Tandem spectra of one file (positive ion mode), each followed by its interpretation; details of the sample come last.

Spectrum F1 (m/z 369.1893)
data = {59.0489: (23, "C3H7O+"), 69.0696: 2, 117.0543: (26, "C5H9O3+"), 117.0909: (4, "C6H13O2+"), 149.0231: (30, "C8H5O3+"), 163.0388: (28, "C9H7O3+"), 167.0336: (30, "C8H7O4+"), 185.0441: (7, "C8H9O5+"), 189.0542: 4, 193.0492: (22, "C10H9O4+"), 207.0649: (20, "C11H11O4+"), 235.0957: (6, "C13H15O4+"), 253.1066: (81, "C13H17O5+"), 279.1223: (23, "C15H19O5+"), 283.0808: (26, "C13H15O7+"), 293.1379: (100, "C16H21O5+")}
Call: Best ion formula, uncertain: C19H29O7+. (p = 0.85). tR 12.6 min.

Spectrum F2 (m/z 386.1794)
data = {117.0544: (68, "C5H9O3+"), 149.0230: (11, "C8H5O3+"), 163.0388: (29, "C9H7O3+"), 167.0336: 4, 193.0494: (47, "C10H9O4+"), 207.0651: (8, "C11H11O4+"), 235.0958: 2, 253.1068: (90, "C13H17O5+"), 279.1224: (57, "C15H19O5+"), 283.0810: (100, "C13H15O7+"), 351.1449: 3}
Call: C18H28NO8+; most likely C18H24O8 as [M+NH4]+. No structure assigned. (p = 0.97). tR 12.6 min.

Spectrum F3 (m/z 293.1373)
data = {149.0230: (17, "C8H5O3+"), 167.0335: (4, "C8H7O4+"), 189.0542: (22, "C11H9O3+"), 207.0648: (4, "C11H11O4+"), 235.0958: 2, 253.0731: 2, 253.1065: (84, "C13H17O5+"), 293.1377: (100, "C16H21O5+ precursor")}
Call: Best ion formula, uncertain: C16H21O5+. (p = 0.78). tR 12.6 min.

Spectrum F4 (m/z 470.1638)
data = {69.0696: (26, "C5H9+"), 99.0074: (7, "C4H3O3+"), 103.0387: 3, 149.0232: (98, "C8H5O3+"), 167.0340: (8, "C8H7O4+"), 185.0806: (100, "C9H13O4+"), 193.0492: (11, "C10H9O4+"), 217.0857: (6, "C13H13O3+"), 220.1116: 3, 235.0962: (70, "C13H15O4+"), 269.0653: (83, "C12H13O7+"), 337.1278: (40, "C17H21O7+"), 351.1071: (59, "C17H19O8+"), 377.1225: (21, "C19H21O8+")}
Call: C21H28NO11+; most likely C21H24O11 as [M+NH4]+. No structure assigned. (p = 0.98). tR 12.6 min.

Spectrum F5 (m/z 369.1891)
data = {59.0489: (24, "C3H7O+"), 69.0696: 3, 117.0543: (30, "C5H9O3+"), 117.0908: (6, "C6H13O2+"), 149.0231: (31, "C8H5O3+"), 163.0388: (32, "C9H7O3+"), 167.0337: (32, "C8H7O4+"), 185.0441: (7, "C8H9O5+"), 189.0546: 3, 193.0492: (23, "C10H9O4+"), 207.0648: (21, "C11H11O4+"), 235.0961: (7, "C13H15O4+"), 253.1067: (84, "C13H17O5+"), 279.1223: (25, "C15H19O5+"), 283.0809: (28, "C13H15O7+"), 293.1380: (100, "C16H21O5+")}
Call: Best ion formula, uncertain: C19H29O7+. (p = 0.85). tR 12.6 min.

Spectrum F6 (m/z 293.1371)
data = {136.1119: 2, 149.0232: (19, "C8H5O3+"), 167.0336: (4, "C8H7O4+"), 189.0544: (23, "C11H9O3+"), 207.0649: (4, "C11H11O4+"), 235.0964: 2, 253.1068: (85, "C13H17O5+"), 293.1381: (100, "C16H21O5+ precursor")}
Call: Best ion formula, uncertain: C16H21O5+. (p = 0.78). tR 12.6 min.

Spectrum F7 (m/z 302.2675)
data = {59.0489: (10, "C3H7O+"), 128.1068: 2, 138.1275: 1, 140.1432: (8, "C9H18N+"), 142.1224: 1, 146.1174: (7, "C7H16NO2+"), 156.1380: (3, "C9H18NO+"), 158.1537: (4, "C9H20NO+"), 198.1850: (39, "C12H24NO+"), 214.2162: (6, "C13H28NO+"), 228.1953: (2, "C13H26NO2+"), 246.2060: (10, "C13H28NO3+"), 302.2685: (100, "C17H36NO3+ precursor")}
Call: The ion is C17H36NO3+. (p = 0.93). tR 12.7 min.

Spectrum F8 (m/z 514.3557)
data = {59.0488: (19, "C3H7O+"), 103.0749: (12, "C5H11O2+"), 117.0905: (7, "C6H13O2+"), 131.0699: (100, "C6H11O3+"), 175.1326: 2, 189.1113: 3, 207.0645: 2}
Call: C24H52NO10+; most likely C24H48O10 as [M+NH4]+. No structure assigned. (p = 0.98). tR 12.8 min.
Ranked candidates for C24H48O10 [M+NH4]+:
CC(O)COC(C)COC(C)COC(C)COC(C)COC(C)COC(C)COC(C)C(=O)O (in silico) 16%
CC(O)COC(C)COC(C)COC(C)C(=O)OC(C)COC(C)COC(C)COC(C)CO 8%
CC(O)COC(C)COC(C)COC(C)COC(C)COC(C)COC(C)COCCC(=O)O 4%
none of these 72%

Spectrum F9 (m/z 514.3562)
data = {59.0488: (18, "C3H7O+"), 103.0750: (12, "C5H11O2+"), 117.0906: (7, "C6H13O2+"), 131.0699: (100, "C6H11O3+"), 175.1323: 3, 189.1117: 3}
Call: C24H52NO10+; most likely C24H48O10 as [M+NH4]+. No structure assigned. (p = 0.98). tR 12.8 min.
Ranked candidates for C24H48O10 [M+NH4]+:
CC(O)COC(C)COC(C)COC(C)COC(C)COC(C)COC(C)COC(C)C(=O)O (in silico) 16%
CC(O)COC(C)COC(C)COC(C)C(=O)OC(C)COC(C)COC(C)COC(C)CO 8%
CC(O)COC(C)COC(C)COC(C)COC(C)COC(C)COC(C)COCCC(=O)O 4%
none of these 72%

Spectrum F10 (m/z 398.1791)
data = {97.0644: 2, 115.0750: (18, "C6H11O2+"), 149.0227: (5, "C8H5O3+"), 189.0541: (5, "C11H9O3+"), 207.0647: (34, "C11H11O4+"), 249.0751: (17, "C13H13O5+"), 261.1118: 4, 267.0859: (12, "C13H15O6+"), 281.1013: (68, "C14H17O6+"), 307.1169: (100, "C16H19O6+"), 335.1479: 3}
Call: C19H28NO8+; most likely C19H24O8 as [M+NH4]+. No structure assigned. (p = 0.97). tR 12.8 min.

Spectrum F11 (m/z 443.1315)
data = {149.0231: (100, "C8H5O3+"), 171.0439: 3, 189.0543: (28, "C11H9O3+"), 193.0492: (15, "C10H9O4+"), 233.0805: (8, "C13H13O4+"), 341.0650: (44, "C18H13O7+"), 359.0760: 3, 385.0912: (18, "C20H17O8+"), 403.1015: 4, 443.1319: (11, "C23H23O9+ precursor")}
Call: Best ion formula, uncertain: C23H23O9+. (p = 0.90). tR 12.8 min.

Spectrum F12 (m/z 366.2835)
data = {57.0332: (48, "C3H5O+"), 59.0488: (31, "C3H7O+"), 81.0696: (8, "C6H9+"), 97.0643: (5, "C6H9O+"), 99.0801: (35, "C6H11O+"), 101.0955: (9, "C6H13O+"), 115.0750: (42, "C6H11O2+"), 117.0909: (16, "C6H13O2+"), 127.0752: 3, 157.1220: (100, "C9H17O2+"), 159.0640: (5, "C7H11O4+"), 175.1317: (4, "C9H19O3+"), 215.1635: 4, 233.1732: 3, 331.1896: 3, 348.2176: 4, 349.1974: 3, 349.2577: 3}
Call: C18H40NO6+; most likely C18H36O6 as [M+NH4]+. No structure assigned. (p = 0.96). tR 12.9 min.
Ranked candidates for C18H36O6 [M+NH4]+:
C=CCOCC(C)OCC(C)OCC(C)OCC(C)OCC(C)O 38%
C=CCOC(C)COC(C)COC(C)COC(C)COC(C)CO 17%
CC1COC(C)COC(C)COC(C)COC(C)COC(C)CO1 16%
none of these 29%

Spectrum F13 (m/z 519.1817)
data = {139.0000: (3, "C4H4NaO4+"), 140.0699: 1, 149.0229: 2, 157.0833: (5, "C6H14NaO3+"), 237.0730: 1, 255.0834: (50, "C10H16NaO6+"), 287.0886: 1, 293.1382: 2, 305.0988: (8, "C14H18NaO6+"), 353.1562: (9, "C16H26NaO7+"), 403.0991: (28, "C18H20NaO9+"), 403.1695: 4, 421.1850: (4, "C22H29O8+"), 440.2802: 1, 447.2913: 7, 500.2992: 3, 501.3075: 2, 519.1829: (100, "C24H32NaO11+ precursor")}
Call: C24H32NaO11+; most likely C24H32O11 as [M+Na]+. No structure assigned. (p = 0.91). tR 12.9 min.

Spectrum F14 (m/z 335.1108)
data = {149.0227: 2, 163.0385: (6, "C9H7O3+"), 175.0385: (5, "C10H7O3+"), 177.0542: (11, "C10H9O3+"), 180.0413: 4, 193.0491: (10, "C10H9O4+"), 207.0646: (94, "C11H11O4+"), 219.0646: (14, "C12H11O4+"), 251.0905: 2, 335.1117: (100, "C17H19O7+ precursor")}
Call: The ion is C17H19O7+. (p = 0.99). tR 13.0 min.

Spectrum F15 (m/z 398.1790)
data = {69.0695: 2, 75.0437: 2, 87.0800: 3, 97.0644: (17, "C6H9O+"), 115.0750: (100, "C6H11O2+"), 149.0229: 3, 207.0648: 2, 249.0750: (7, "C13H13O5+"), 267.0859: 4, 281.1013: (22, "C14H17O6+"), 307.1168: (18, "C16H19O6+")}
Call: C19H28NO8+; most likely C19H24O8 as [M+NH4]+. No structure assigned. (p = 0.95). tR 13.0 min.

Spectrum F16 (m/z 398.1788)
data = {69.0696: 2, 87.0802: 2, 97.0645: (16, "C6H9O+"), 115.0751: (100, "C6H11O2+"), 149.0231: 4, 249.0755: (6, "C13H13O5+"), 267.0857: (4, "C13H15O6+"), 281.1017: (23, "C14H17O6+"), 307.1174: (17, "C16H19O6+")}
Call: C19H28NO8+; most likely C19H24O8 as [M+NH4]+. No structure assigned. (p = 0.95). tR 13.1 min.

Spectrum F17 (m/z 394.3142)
data = {57.0332: (43, "C3H5O+"), 59.0488: (14, "C3H7O+"), 81.0697: (7, "C6H9+"), 97.0642: 3, 99.0801: (38, "C6H11O+"), 101.0957: (7, "C6H13O+"), 115.0752: (23, "C6H11O2+"), 117.0908: (17, "C6H13O2+"), 157.1220: (100, "C9H17O2+"), 175.1329: (6, "C9H19O3+"), 193.0484: 3, 193.1423: 3, 215.1644: (6, "C12H23O3+"), 233.1750: 3, 331.1899: 3, 349.2571: (5, "C18H37O6+"), 359.1844: 2}
Call: C20H44NO6+; most likely C20H40O6 as [M+NH4]+. No structure assigned. Class: Organooxygen compounds. (p = 0.95). tR 13.1 min.
Ranked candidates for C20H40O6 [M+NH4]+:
C=CCOCC(C)OCC(C)OCC(C)OCC(C)OCC(C)OCC (in silico) 8%
C=CCOC(C)COC(C)COC(C)COC(C)COC(C)COCC (in silico) 4%
none of these 88%

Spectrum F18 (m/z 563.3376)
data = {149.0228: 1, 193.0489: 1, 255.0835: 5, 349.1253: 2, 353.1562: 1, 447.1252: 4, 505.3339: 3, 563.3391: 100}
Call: No confident match or formula. tR 13.1 min.

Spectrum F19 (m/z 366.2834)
data = {57.0332: (59, "C3H5O+"), 59.0488: (22, "C3H7O+"), 70.9965: 2, 81.0698: (10, "C6H9+"), 93.9669: 3, 97.0641: 3, 99.0801: (42, "C6H11O+"), 101.0957: (6, "C6H13O+"), 115.0750: (38, "C6H11O2+"), 117.0905: (17, "C6H13O2+"), 157.1221: (100, "C9H17O2+"), 175.1322: (5, "C9H19O3+"), 189.0021: 2, 215.1640: 5, 238.0258: 3, 238.8167: 2, 250.1755: 2, 252.2385: 3}
Call: C18H40NO6+; most likely C18H36O6 as [M+NH4]+. No structure assigned. (p = 0.96). tR 13.1 min.
Ranked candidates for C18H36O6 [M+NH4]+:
C=CCOCC(C)OCC(C)OCC(C)OCC(C)OCC(C)O 38%
C=CCOC(C)COC(C)COC(C)COC(C)COC(C)CO 17%
CC1COC(C)COC(C)COC(C)COC(C)COC(C)CO1 16%
none of these 29%

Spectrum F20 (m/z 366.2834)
data = {57.0338: (47, "C3H5O+"), 59.0494: (15, "C3H7O+"), 67.9016: 2, 77.1007: 2, 81.0700: (7, "C6H9+"), 97.0651: 3, 99.0802: (41, "C6H11O+"), 101.0963: (6, "C6H13O+"), 115.0750: (35, "C6H11O2+"), 115.9841: 2, 117.0908: (14, "C6H13O2+"), 157.1221: (100, "C9H17O2+"), 157.9525: 2, 173.0523: 2, 175.1331: (5, "C9H19O3+"), 215.1654: 3, 266.1645: 3, 349.2603: 6}
Call: C18H40NO6+; most likely C18H36O6 as [M+NH4]+. No structure assigned. (p = 0.97). tR 13.1 min.
Ranked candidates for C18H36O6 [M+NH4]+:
C=CCOCC(C)OCC(C)OCC(C)OCC(C)OCC(C)O 38%
C=CCOC(C)COC(C)COC(C)COC(C)COC(C)CO 17%
CC1COC(C)COC(C)COC(C)COC(C)COC(C)CO1 16%
none of these 29%

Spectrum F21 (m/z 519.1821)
data = {138.9998: (7, "C4H4NaO4+"), 149.0229: (34, "C8H5O3+"), 157.0830: (7, "C6H14NaO3+"), 189.0541: (9, "C11H9O3+"), 193.0490: (15, "C10H9O4+"), 255.0833: (65, "C10H16NaO6+"), 287.0888: (4, "C14H16NaO5+"), 305.0986: (15, "C14H18NaO6+"), 309.1327: (10, "C16H21O6+"), 341.0648: 15, 353.1561: (19, "C16H26NaO7+"), 385.0911: 13, 403.0988: (51, "C18H20NaO9+"), 403.1691: 6, 421.1835: (7, "C22H29O8+"), 443.1317: 13, 447.2917: 5, 519.1832: (100, "C24H32NaO11+ precursor")}
Call: C24H32NaO11+; most likely C24H32O11 as [M+Na]+. No structure assigned. Class: Carboxylic acids and derivatives. (p = 0.92). tR 13.1 min.

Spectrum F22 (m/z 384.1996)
data = {69.0697: 3, 75.0438: 3, 87.0805: 2, 97.0644: (15, "C6H9O+"), 105.0332: 3, 115.0749: (100, "C6H11O2+"), 149.0229: 3, 167.0339: 2, 253.1062: (9, "C13H17O5+"), 281.1019: (5, "C14H17O6+"), 293.1375: (20, "C16H21O5+"), 366.2071: 3}
Call: The ion is C19H30NO7+. Class: Benzene and substituted derivatives. (p = 0.97). tR 13.2 min.

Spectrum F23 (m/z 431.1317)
data = {98.9836: 3, 149.0230: (86, "C8H5O3+"), 189.0546: 3, 207.0648: (100, "C11H11O4+"), 355.0804: (11, "C19H15O7+"), 431.1269: 4}
Call: C22H23O9+; most likely C22H22O9 as [M+H]+. No structure assigned. (p = 0.86). tR 13.2 min.

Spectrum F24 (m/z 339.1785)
data = {69.0695: (6, "C5H9+"), 87.0800: 3, 149.0230: (37, "C8H5O3+"), 167.0335: (88, "C8H7O4+"), 185.0441: (20, "C8H9O5+"), 208.0602: 3, 235.0959: (7, "C13H15O4+"), 253.1065: (100, "C13H17O5+")}
Call: The ion is C18H27O6+. Class: Benzene and substituted derivatives. (p = 1.00). tR 13.3 min.

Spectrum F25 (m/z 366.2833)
data = {57.0338: (55, "C3H5O+"), 59.0489: (19, "C3H7O+"), 81.0700: (8, "C6H9+"), 99.0801: (48, "C6H11O+"), 101.0964: (8, "C6H13O+"), 115.0750: (33, "C6H11O2+"), 117.0906: (20, "C6H13O2+"), 149.0222: 13, 157.1220: (100, "C9H17O2+"), 164.9874: 3, 175.1328: (5, "C9H19O3+"), 183.8239: 3, 263.2157: 5, 325.0602: 7, 331.1902: 3, 348.1635: 3, 349.2562: 3, 366.2807: (7, "C18H40NO6+ precursor")}
Call: C18H40NO6+; most likely C18H36O6 as [M+NH4]+. No structure assigned. (p = 0.95). tR 13.3 min.
Ranked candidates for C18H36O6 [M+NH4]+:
C=CCOCC(C)OCC(C)OCC(C)OCC(C)OCC(C)O 38%
C=CCOC(C)COC(C)COC(C)COC(C)COC(C)CO 17%
CC1COC(C)COC(C)COC(C)COC(C)COC(C)CO1 16%
none of these 29%

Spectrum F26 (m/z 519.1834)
data = {59.0488: (12, "C3H7O+"), 149.0230: (100, "C8H5O3+"), 171.0435: 3, 189.0542: (15, "C11H9O3+"), 193.0490: (72, "C10H9O4+"), 207.0646: (10, "C11H11O4+"), 233.0803: (5, "C13H13O4+"), 251.0908: 2, 255.0468: 4, 255.0849: 3, 295.1169: (5, "C15H19O6+"), 309.1324: (23, "C16H21O6+"), 341.0647: (48, "C18H13O7+"), 385.0909: (40, "C20H17O8+"), 403.0987: 10, 403.1735: 3, 443.1325: (26, "C23H23O9+"), 519.1881: (11, "C26H31O11+ precursor")}
Call: Best ion formula, uncertain: C26H31O11+. (p = 0.57). tR 13.3 min.

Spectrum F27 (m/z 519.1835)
data = {59.0489: (10, "C3H7O+"), 117.0907: 2, 149.0231: (100, "C8H5O3+"), 171.0439: 3, 189.0544: (14, "C11H9O3+"), 193.0492: (73, "C10H9O4+"), 207.0648: (10, "C11H11O4+"), 233.0806: (5, "C13H13O4+"), 255.0853: 3, 295.1176: (4, "C15H19O6+"), 309.1329: (23, "C16H21O6+"), 341.0650: (48, "C18H13O7+"), 385.0912: (38, "C20H17O8+"), 403.0992: 10, 443.1329: (24, "C23H23O9+"), 519.1859: (9, "C26H31O11+ precursor")}
Call: Best ion formula, uncertain: C26H31O11+. (p = 0.57). tR 13.3 min.

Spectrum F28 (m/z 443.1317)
data = {149.0230: (100, "C8H5O3+"), 171.0436: 3, 189.0542: (29, "C11H9O3+"), 193.0491: (13, "C10H9O4+"), 233.0802: (8, "C13H13O4+"), 341.0648: (45, "C18H13O7+"), 385.0908: (19, "C20H17O8+"), 403.1016: 4, 443.1343: (11, "C23H23O9+ precursor")}
Call: Best ion formula, uncertain: C23H23O9+. (p = 0.90). tR 13.3 min.

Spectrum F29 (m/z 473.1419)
data = {149.0232: (35, "C8H5O3+"), 175.0386: (7, "C10H7O3+"), 193.0492: (28, "C10H9O4+"), 219.0647: 2, 341.0648: (27, "C18H13O7+"), 359.0756: (28, "C18H15O8+"), 385.0912: (92, "C20H17O8+"), 429.1173: (100, "C22H21O9+"), 473.1432: (92, "C24H25O10+ precursor")}
Call: The ion is C24H25O10+. Class: Carboxylic acids and derivatives. (p = 0.96). tR 13.4 min.

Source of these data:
Source given for the study: environmental samples
MS platform: LTQ Orbitrap Elite
Preparation in this study: 1 L bulk water filtered (0.2 um), dissolved organic matter extracted by solid phase extraction on PPL (200 mg); LTQ Orbitrap Elite LC-MS.
Sample: extract: solid phase extraction, PPL 200 mg; material: bulk seawater dissolved organic matter
Title: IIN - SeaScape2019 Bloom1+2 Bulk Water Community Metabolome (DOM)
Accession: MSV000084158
